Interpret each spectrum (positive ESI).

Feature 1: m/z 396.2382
strong (>30%): 396.2379 [C21H34NO6+ precursor] 121.0284 [C7H5O2+]
medium (5-30%): 296.1491 [C15H22NO5+] 256.1179 [C12H18NO5+] 102.0914 [C5H12NO+]
weak (<5%): 297.1525 257.1210 177.0548 [C10H9O3+] 151.0728 139.0392 123.1168 122.0316 85.0648 [C5H9O+] 62.0603 [C2H8NO+]
Which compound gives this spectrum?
Likely formula C21H33NO6 ([M+H]+, ion C21H34NO6+). Class: Benzene and substituted derivatives. RT = 2.8 min

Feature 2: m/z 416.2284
strong (>30%): 416.2269 [C20H34NO8+ precursor] 216.1230 [C10H18NO4+] 202.1075 [C9H16NO4+] 123.1168 [C9H15+]
medium (5-30%): 271.0792 217.1266 161.0546 159.0652 [C7H11O4+] 145.0495 [C6H9O4+] 133.0859 [C6H13O3+] 128.1070 [C7H14NO+] 102.0914 [C5H12NO+] 89.0597 [C4H9O2+] 81.0699 [C6H9+]
What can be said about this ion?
Likely formula C20H33NO8 ([M+H]+, ion C20H34NO8+). RT = 2.8 min

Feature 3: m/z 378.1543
strong (>30%): 378.1548 [C19H24NO7+ precursor] 264.1231 [C14H18NO4+] 218.1175 [C13H16NO2+] 165.0546 [C9H9O3+] 148.0757 [C9H10NO+]
medium (5-30%): 332.1490 [C18H22NO5+ loss of CH2O2] 265.1265 236.1281 [C13H18NO3+] 194.0813 [C10H12NO3+] 182.0813 [C9H12NO3+] 176.0705 [C10H10NO2+] 147.0441 [C9H7O2+] 123.0441 [C7H7O2+] 100.0757 [C5H10NO+]
Which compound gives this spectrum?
Likely formula C19H23NO7 ([M+H]+, ion C19H24NO7+). Class: Carboxylic acids and derivatives. RT = 2.8 min

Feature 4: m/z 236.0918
strong (>30%): 236.0916 [C12H14NO4+ precursor]
medium (5-30%): 195.0652 [C10H11O4+ loss of C2H3N] 177.0545 [C10H9O3+ loss of C2H5NO] 176.0703 [C10H10NO2+ loss of C2H4O2] 152.0706 [C8H10NO2+ loss of C4H4O2] 109.0284 [C6H5O2+]
weak (<5%): 218.0809 [C12H12NO3+ loss of H2O] 194.0811 [C10H12NO3+ loss of C2H2O] 190.0861 [C11H12NO2+ loss of CH2O2] 162.0912 [C10H12NO+ loss of C2H2O3] 149.0597 [C9H9O2+ loss of C3H5NO2] 134.0964 [C9H12N+] 121.0284 [C7H5O2+] 97.0284 [C5H5O2+]
Which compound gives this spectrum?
Composition C12H14NO4+; not identified further. RT = 2.9 min

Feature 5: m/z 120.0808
strong (>30%): 120.0808 [C8H10N+ precursor]
medium (5-30%): 103.0542 [C8H7+ loss of NH3] 93.0699 [C7H9+ loss of HCN] 93.0335 91.0542 [C7H7+ loss of CH3N] 65.0387 [C5H5+ loss of C3H5N]
weak (<5%): 105.0448 104.0574 95.0491 92.0575 92.0495 [C6H6N+ loss of C2H4] 79.0542 [C6H7+ loss of C2H3N] 55.0181 53.0390
Which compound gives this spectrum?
Composition C8H10N+; not identified further. RT = 2.8 min

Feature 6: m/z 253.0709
strong (>30%): 235.0602 [C12H11O5+ loss of H2O] 151.0390 [C8H7O3+]
medium (5-30%): 236.0916 236.0636 193.0497 [C10H9O4+ loss of C2H4O2] 167.0703 [C9H11O3+ loss of C3H2O3] 161.0598 [C10H9O2+ loss of C2H4O4]
weak (<5%): 253.0704 [C12H13O6+ precursor] 235.1084 149.0598 125.0598
Identity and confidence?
Likely formula C12H12O6 ([M+H]+, ion C12H13O6+). RT = 2.8 min.
Ranked candidates for C12H12O6 [M+H]+: Cc1cc(O)cc2c1C(=O)CC(O)(CC(=O)O)O2 (in silico): 0.10 | 5-(2,4-dihydroxy-6-methylphenyl)-3,5-dioxopentanoic acid, Cc1cc(O)cc(O)c1C(=O)CC(=O)CC(=O)O: 0.06 | CC1(O)CC(=O)c2c(CC(=O)O)cc(O)cc2O1 (in silico): 0.06 | other: 0.78

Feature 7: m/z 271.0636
strong (>30%): 271.0636 [C12H15O5S+ precursor] 244.1181 226.1075 165.0546 [C9H9O3+] 95.0492 [C6H7O+]
medium (5-30%): 183.0475 [C9H11O2S+ loss of C3H4O3] 179.0701 [C10H11O3+ loss of C2H4O2S] 166.0580 137.0598 [C8H9O2+] 133.0648 [C9H9O+] 123.1168 [C9H15+] 102.0914 81.0699 [C6H9+] 67.0544 [C5H7+]
Identity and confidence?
Composition C12H15O5S+; not identified further. RT = 2.9 min

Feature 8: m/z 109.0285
strong (>30%): 109.0285 [C6H5O2+ precursor] 87.0040 81.0335 [C5H5O+ loss of CO] 53.0390 [C4H5+ loss of C2O2]
medium (5-30%): 81.0699 79.0543 67.0544 55.0182 [C3H3O+ loss of C3H2O]
weak (<5%): 96.0093 86.0064 82.0369 80.0575 77.9988
What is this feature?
Composition C6H5O2+; not identified further. RT = 2.8 min.
Ranked candidates: 1,4-benzoquinone, O=C1C=CC(=O)C=C1 as [M+H]+: 0.27 | 5-Hydroxymethyl-2-furancarboxaldehyde, O=Cc1ccc(CO)o1 as [M+H-H2O]+: 0.10 | 1,2-Benzoquinone, O=C1C=CC=CC1=O as [M+H]+: 0.06 | other: 0.57

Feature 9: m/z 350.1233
strong (>30%): 350.1233 [C17H20NO7+ precursor] 332.1129 [C17H18NO6+ loss of H2O] 308.1128 [C15H18NO6+ loss of C2H2O] 290.1021 [C15H16NO5+ loss of C2H4O2] 286.1076 [C16H16NO4+ loss of CH2O2 + H2O]
medium (5-30%): 314.1021 [C17H16NO5+ loss of 2 H2O] 272.0919 [C15H14NO4+ loss of C2H6O3] 232.0605 [C12H10NO4+] 224.0553 [C10H10NO5+] 206.0449 [C10H8NO4+] 164.0342 [C8H6NO3+] 121.0285 [C7H5O2+] 95.0492 [C6H7O+] 81.0700 [C6H9+]
Annotation?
Likely formula C17H19NO7 ([M+H]+, ion C17H20NO7+). RT = 2.9 min

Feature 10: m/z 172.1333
strong (>30%): 172.1332 [C9H18NO2+ precursor] 109.1013 [C8H13+ loss of CH5NO2]
medium (5-30%): 155.1067 [C9H15O2+ loss of NH3] 148.9771 89.0710 67.0544 [C5H7+]
weak (<5%): 154.1227 [C9H16NO+ loss of H2O] 150.0143 130.9665 97.1012 [C7H13+ loss of C2H5NO2] 95.0855 [C7H11+ loss of C2H7NO2] 83.0856 [C6H11+ loss of C3H7NO2] 72.0445 55.0546 [C4H7+]
Which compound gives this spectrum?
Likely formula C9H14O2 ([M+NH4]+, ion C9H18NO2+). RT = 2.8 min

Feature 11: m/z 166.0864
strong (>30%): 120.0808 [C8H10N+ loss of CH2O2]
medium (5-30%): 166.0859 [C9H12NO2+ precursor] 149.0598 [C9H9O2+ loss of NH3] 121.0841 121.0649 [C8H9O+ loss of CH3NO] 109.0285 [C6H5O2+ loss of C3H7N] 84.9597
weak (<5%): 131.0492 120.0447 107.0491 102.9703 95.0491 [C6H7O+ loss of C3H5NO] 93.0699 [C7H9+ loss of C2H3NO2] 81.0335 [C5H5O+ loss of C4H7NO]
Best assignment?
Composition C9H12NO2+; not identified further. Possibly formed in the source. RT = 2.8 min

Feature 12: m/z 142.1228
strong (>30%): 142.1227 [C8H16NO+ precursor] 83.0855 [C6H11+ loss of C2H5NO] 60.0447 [C2H6NO+ loss of C6H10]
medium (5-30%): 125.0234 120.0236 113.9637 55.0546 [C4H7+ loss of C4H9NO]
weak (<5%): 131.9743 97.1012 97.0648 97.0285 95.0855 83.0491 72.9371
What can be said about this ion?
Likely formula C8H15NO ([M+H]+, ion C8H16NO+). RT = 2.9 min.
Ranked candidates for C8H15NO [M+H]+: N-Cyclohexylacetamide, CC(=O)NC1CCCCC1: 0.47 | other: 0.53

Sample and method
Source: Alternaria
Instrument: Q Exactive
Extract: ethyl acetate
Material: fungal culture extract
Method: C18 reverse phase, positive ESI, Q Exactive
Time: 3 weeks
Project: Chemical and Genetic Fungal Diversity
